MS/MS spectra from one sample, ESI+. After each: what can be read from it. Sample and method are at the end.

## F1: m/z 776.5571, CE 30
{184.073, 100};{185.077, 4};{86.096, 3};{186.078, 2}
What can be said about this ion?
Ion formula C43H80NNaO7P+; adduct and structure open. Likely class: Glycerophospholipids. Another ion of the same compound would help confirm this. Eluted at 953 s.

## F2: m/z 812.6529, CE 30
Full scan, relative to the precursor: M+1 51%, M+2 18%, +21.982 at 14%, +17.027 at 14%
{184.073, 100} = C5H15NO4P+;{86.096, 3}
Annotation?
Ion formula C47H91NO7P+; adduct and structure open. Likely class: Glycerophospholipids. Eluted at 970 s.

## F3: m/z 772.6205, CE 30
{184.073, 100} = C5H15NO4P+;{631.566, 16} = C41H75O4+;{86.096, 3}
Best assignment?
Lipid PC O-36:2 (C44H86NO7P, [M+H]+); chains and positions are not fixed. Eluted at 965 s.

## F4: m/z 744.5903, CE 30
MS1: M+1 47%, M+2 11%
{603.571, 100} = C40H75O3+;{97.101, 45} = C7H13+;{83.085, 41} = C6H11+;{111.117, 27} = C8H15+;{85.101, 12} = C6H13+;{308.295, 11} = C20H38NO+;{95.085, 9} = C7H11+;{604.575, 8};{81.070, 8} = C6H9+;{125.132, 7} = C9H17+;{109.101, 7} = C8H13+;{321.315, 5} = C22H41O+;{123.117, 4} = C9H15+;{137.132, 3};{265.252, 3};{135.117, 2}
Annotation?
Ion formula probably C42H83NO7P+. Eluted at 985 s.

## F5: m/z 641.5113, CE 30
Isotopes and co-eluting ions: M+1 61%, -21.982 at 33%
{641.513, 100} = C39H70NaO5+ precursor;{111.044, 10} = C6H7O2+;{129.055, 9} = C6H9O3+;{376.775, 6};{95.085, 5} = C7H11+
Best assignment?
Ion formula probably C39H70NaO5+. Eluted at 960 s.

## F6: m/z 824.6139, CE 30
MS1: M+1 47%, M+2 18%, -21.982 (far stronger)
{146.982, 100} = C2H5NaO4P+;{641.548, 62};{765.542, 32};{619.565, 30} = C40H75O4+;{824.616, 25} = C45H88NNaO8P+ precursor;{184.073, 13};{469.270, 6} = C23H43NaO6P+;{95.085, 4};{481.273, 3};{93.916, 3};{620.572, 3};{366.987, 3};{130.036, 3};{135.117, 3}
Identity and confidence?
Lipid PC 37:1 (C45H88NO8P, [M+Na]+); chains and positions are not fixed. Another ion of the same compound would help confirm this. Eluted at 984 s.

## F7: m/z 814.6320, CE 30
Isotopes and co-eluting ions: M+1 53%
{184.073, 100} = C5H15NO4P+;{86.096, 3}
Annotation?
Ion C46H89NO8P+, likely [M+H]+ of C46H88NO8P; structure open. Likely class: Glycerophospholipids. Eluted at 951 s.

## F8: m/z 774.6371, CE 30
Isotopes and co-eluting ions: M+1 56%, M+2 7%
{184.073, 100} = C5H15NO4P+;{86.096, 3}
Which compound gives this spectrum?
Ion C44H89NO7P+, likely [M+H]+ of C44H88NO7P; structure open. Likely class: Glycerophospholipids. Eluted at 991 s.

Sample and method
Organism or sample type: Caenorhabditis elegans
Instrument: Thermo Orbitrap ID-X Tribrid
Material: whole worms (day 1 adults)
Genotype: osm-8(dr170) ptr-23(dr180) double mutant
Time: day 1 adult
Method: positive mode lipidomics, C18
Medium: NGM plates with OP50, 51 mM NaCl
Sample metadata: sample source: C.Elegans tissue
Data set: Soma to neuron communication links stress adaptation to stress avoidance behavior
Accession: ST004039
